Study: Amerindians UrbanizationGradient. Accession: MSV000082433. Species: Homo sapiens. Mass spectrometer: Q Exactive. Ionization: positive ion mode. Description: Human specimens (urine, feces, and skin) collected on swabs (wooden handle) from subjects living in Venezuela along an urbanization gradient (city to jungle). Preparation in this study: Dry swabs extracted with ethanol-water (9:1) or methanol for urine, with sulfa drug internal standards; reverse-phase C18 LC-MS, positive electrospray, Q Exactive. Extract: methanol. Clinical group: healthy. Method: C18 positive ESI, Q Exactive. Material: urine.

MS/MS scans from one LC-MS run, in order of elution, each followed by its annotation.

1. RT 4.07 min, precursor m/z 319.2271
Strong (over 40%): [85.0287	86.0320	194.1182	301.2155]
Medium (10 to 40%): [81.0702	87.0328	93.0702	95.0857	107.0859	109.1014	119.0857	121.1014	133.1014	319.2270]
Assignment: Composition C20H31O3+; not identified further.
Peak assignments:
- 81.0702 C6H9+
- 85.0287 C4H5O2+
- 93.0702 C7H9+
- 95.0857 C7H11+
- 107.0859 C8H11+
- 109.1014 C8H13+
- 119.0857 C9H11+
- 121.1014 C9H13+
- 133.1014 C10H13+
- 301.2155 C20H29O2+
- 319.2270 C20H31O3+ (precursor)

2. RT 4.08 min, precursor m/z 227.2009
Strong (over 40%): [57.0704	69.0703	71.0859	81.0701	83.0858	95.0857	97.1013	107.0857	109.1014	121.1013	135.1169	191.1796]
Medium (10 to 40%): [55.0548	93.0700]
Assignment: Composition C14H27O2+; not identified further.
Peak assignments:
- 55.0548 C4H7+
- 57.0704 C4H9+
- 69.0703 C5H9+
- 71.0859 C5H11+
- 81.0701 C6H9+
- 83.0858 C6H11+
- 93.0700 C7H9+
- 95.0857 C7H11+
- 97.1013 C7H13+
- 107.0857 C8H11+
- 109.1014 C8H13+
- 121.1013 C9H13+
- 191.1796 C14H23+

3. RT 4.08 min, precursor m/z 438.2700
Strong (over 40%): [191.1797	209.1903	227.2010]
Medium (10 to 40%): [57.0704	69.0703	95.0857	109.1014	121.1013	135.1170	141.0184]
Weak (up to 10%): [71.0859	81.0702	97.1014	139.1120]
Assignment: C20H40NO9+; most likely C20H36O9 as [M+NH4]+. No structure assigned.
Peak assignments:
- 57.0704 C4H9+
- 69.0703 C5H9+
- 71.0859 C5H11+
- 81.0702 C6H9+
- 95.0857 C7H11+
- 97.1014 C7H13+
- 109.1014 C8H13+
- 121.1013 C9H13+
- 135.1170 C10H15+
- 139.1120 C9H15O+
- 141.0184 C6H5O4+
- 191.1797 C14H23+
- 209.1903 C14H25O+
- 227.2010 C14H27O2+

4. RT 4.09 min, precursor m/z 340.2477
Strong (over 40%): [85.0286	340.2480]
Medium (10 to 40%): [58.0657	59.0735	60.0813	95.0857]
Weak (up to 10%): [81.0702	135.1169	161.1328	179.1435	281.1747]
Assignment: acylcarnitine; CAR 12:2; C19H33NO4; [M+H]+. The chain is known only by its carbons and double bonds.
Peak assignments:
- 58.0657 C3H8N+
- 60.0813 C3H10N+
- 81.0702 C6H9+
- 85.0286 C4H5O2+
- 95.0857 C7H11+
- 135.1169 C10H15+
- 161.1328 C12H17+
- 179.1435 C12H19O+
- 281.1747 C16H25O4+
- 340.2480 C19H34NO4+ (precursor)

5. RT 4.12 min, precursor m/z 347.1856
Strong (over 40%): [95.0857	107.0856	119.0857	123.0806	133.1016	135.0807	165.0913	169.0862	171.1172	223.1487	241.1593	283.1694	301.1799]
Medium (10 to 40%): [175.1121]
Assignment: Composition C20H27O5+; not identified further.
Peak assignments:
- 95.0857 C7H11+
- 107.0856 C8H11+
- 119.0857 C9H11+
- 123.0806 C8H11O+
- 133.1016 C10H13+
- 135.0807 C9H11O+
- 165.0913 C10H13O2+
- 169.0862 C9H13O3+
- 171.1172 C13H15+
- 175.1121 C12H15O+
- 223.1487 C17H19+
- 241.1593 C17H21O+
- 283.1694 C19H23O2+
- 301.1799 C19H25O3+

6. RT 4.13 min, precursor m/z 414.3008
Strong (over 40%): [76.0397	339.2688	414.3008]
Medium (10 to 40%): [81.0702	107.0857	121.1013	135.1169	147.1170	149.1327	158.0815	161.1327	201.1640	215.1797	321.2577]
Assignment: Composition C26H40NO3+; not identified further. Likely class: Steroids and steroid derivatives.
Peak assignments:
- 76.0397 C2H6NO2+
- 81.0702 C6H9+
- 107.0857 C8H11+
- 121.1013 C9H13+
- 135.1169 C10H15+
- 147.1170 C11H15+
- 149.1327 C11H17+
- 158.0815 C7H12NO3+
- 161.1327 C12H17+
- 201.1640 C15H21+
- 215.1797 C16H23+
- 321.2577 C24H33+
- 339.2688 C24H35O+
- 414.3008 C26H40NO3+ (precursor)

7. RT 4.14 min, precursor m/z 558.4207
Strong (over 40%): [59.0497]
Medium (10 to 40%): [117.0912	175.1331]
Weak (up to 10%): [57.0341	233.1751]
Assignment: Best structure, with high confidence: PPG (9), CC(O)COC(C)COC(C)COC(C)COC(C)COC(C)COC(C)COC(C)COC(C)CO (C27H56O10, [M+NH4]+).
Structure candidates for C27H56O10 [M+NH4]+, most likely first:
- PPG (9), CC(O)COC(C)COC(C)COC(C)COC(C)COC(C)COC(C)COC(C)COC(C)CO 97%
- something else 3%
Peak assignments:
- 57.0341 C3H5O+
- 59.0497 C3H7O+
- 117.0912 C6H13O2+
- 175.1331 C9H19O3+
- 233.1751 C12H25O4+

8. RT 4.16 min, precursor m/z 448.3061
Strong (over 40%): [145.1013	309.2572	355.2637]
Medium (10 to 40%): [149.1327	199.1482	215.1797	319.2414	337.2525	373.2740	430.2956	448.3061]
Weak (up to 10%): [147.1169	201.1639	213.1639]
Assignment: Composition C26H42NO5+; not identified further. Likely class: Steroids and steroid derivatives.
Peak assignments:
- 145.1013 C11H13+
- 147.1169 C11H15+
- 149.1327 C11H17+
- 199.1482 C15H19+
- 201.1639 C15H21+
- 213.1639 C16H21+
- 215.1797 C16H23+
- 309.2572 C23H33+
- 319.2414 C24H31+
- 337.2525 C24H33O+
- 355.2637 C24H35O2+
- 373.2740 C24H37O3+
- 430.2956 C26H40NO4+
- 448.3061 C26H42NO5+ (precursor)

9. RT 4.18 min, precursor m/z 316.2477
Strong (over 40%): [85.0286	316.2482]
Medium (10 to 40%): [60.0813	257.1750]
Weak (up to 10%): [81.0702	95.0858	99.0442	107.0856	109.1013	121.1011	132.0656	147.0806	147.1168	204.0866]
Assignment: CAR 10:0, C17H33NO4, [M+H]+; acylcarnitine by its class-specific fragments. The spectrum gives chain length, not branching or attachment site.
Peak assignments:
- 60.0813 C3H10N+
- 81.0702 C6H9+
- 85.0286 C4H5O2+
- 95.0858 C7H11+
- 99.0442 C5H7O2+
- 107.0856 C8H11+
- 109.1013 C8H13+
- 121.1011 C9H13+
- 132.0656 C5H10NO3+
- 147.0806 C10H11O+
- 147.1168 C11H15+
- 257.1750 C14H25O4+
- 316.2482 C17H34NO4+ (precursor)

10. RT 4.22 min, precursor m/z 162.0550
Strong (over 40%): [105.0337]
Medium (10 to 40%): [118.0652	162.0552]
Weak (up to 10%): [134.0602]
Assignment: Composition C9H8NO2+; not identified further.
Peak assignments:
- 105.0337 C7H5O+
- 118.0652 C8H8N+
- 134.0602 C8H8NO+
- 162.0552 C9H8NO2+ (precursor)

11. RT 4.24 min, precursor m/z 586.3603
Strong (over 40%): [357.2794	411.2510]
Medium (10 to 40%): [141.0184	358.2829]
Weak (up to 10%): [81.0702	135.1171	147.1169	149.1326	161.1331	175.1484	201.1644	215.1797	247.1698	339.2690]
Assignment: C30H52NO10+; most likely C30H48O10 as [M+NH4]+. No structure assigned.
Structure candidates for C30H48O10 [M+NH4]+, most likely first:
- CC(CCC(=O)O)C1CCC2C3C(O)CC4CC(OC5OC(C(=O)O)C(O)C(O)C5O)CCC4(C)C3CCC12C 14%
- chenodeoxycholoyl-24-O-(beta-glucuronate), CC(CCC(=O)OC1OC(C(=O)O)C(O)C(O)C1O)C1CCC2C3C(O)CC4CC(O)CCC4(C)C3CCC12C 11%
- hyodeoxycholate 6-O-(beta-glucuronate), CC(CCC(=O)O)C1CCC2C3CC(OC4OC(C(=O)O)C(O)C(O)C4O)C4CC(O)CCC4(C)C3CCC12C 6%
- deoxycholic acid 3-glucuronide, CC(CCC(=O)O)C1CCC2C3CCC4CC(OC5OC(C(=O)O)C(O)C(O)C5O)CCC4(C)C3CC(O)C12C 5%
- something else 64%
Peak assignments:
- 81.0702 C6H9+
- 135.1171 C10H15+
- 141.0184 C6H5O4+
- 147.1169 C11H15+
- 149.1326 C11H17+
- 161.1331 C12H17+
- 175.1484 C13H19+
- 201.1644 C15H21+
- 215.1797 C16H23+
- 247.1698 C16H23O2+
- 357.2794 C24H37O2+

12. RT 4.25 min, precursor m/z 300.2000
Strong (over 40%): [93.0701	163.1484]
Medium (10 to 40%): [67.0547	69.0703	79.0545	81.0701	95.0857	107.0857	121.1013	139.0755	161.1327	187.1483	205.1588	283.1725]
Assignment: Composition C16H30NO2S+; not identified further.
Peak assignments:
- 67.0547 C5H7+
- 69.0703 C5H9+
- 79.0545 C6H7+
- 81.0701 C6H9+
- 93.0701 C7H9+
- 95.0857 C7H11+
- 107.0857 C8H11+
- 121.1013 C9H13+
- 139.0755 C8H11O2+
- 161.1327 C12H17+
- 163.1484 C12H19+
- 187.1483 C14H19+
- 205.1588 C14H21O+
- 283.1725 C16H27O2S+
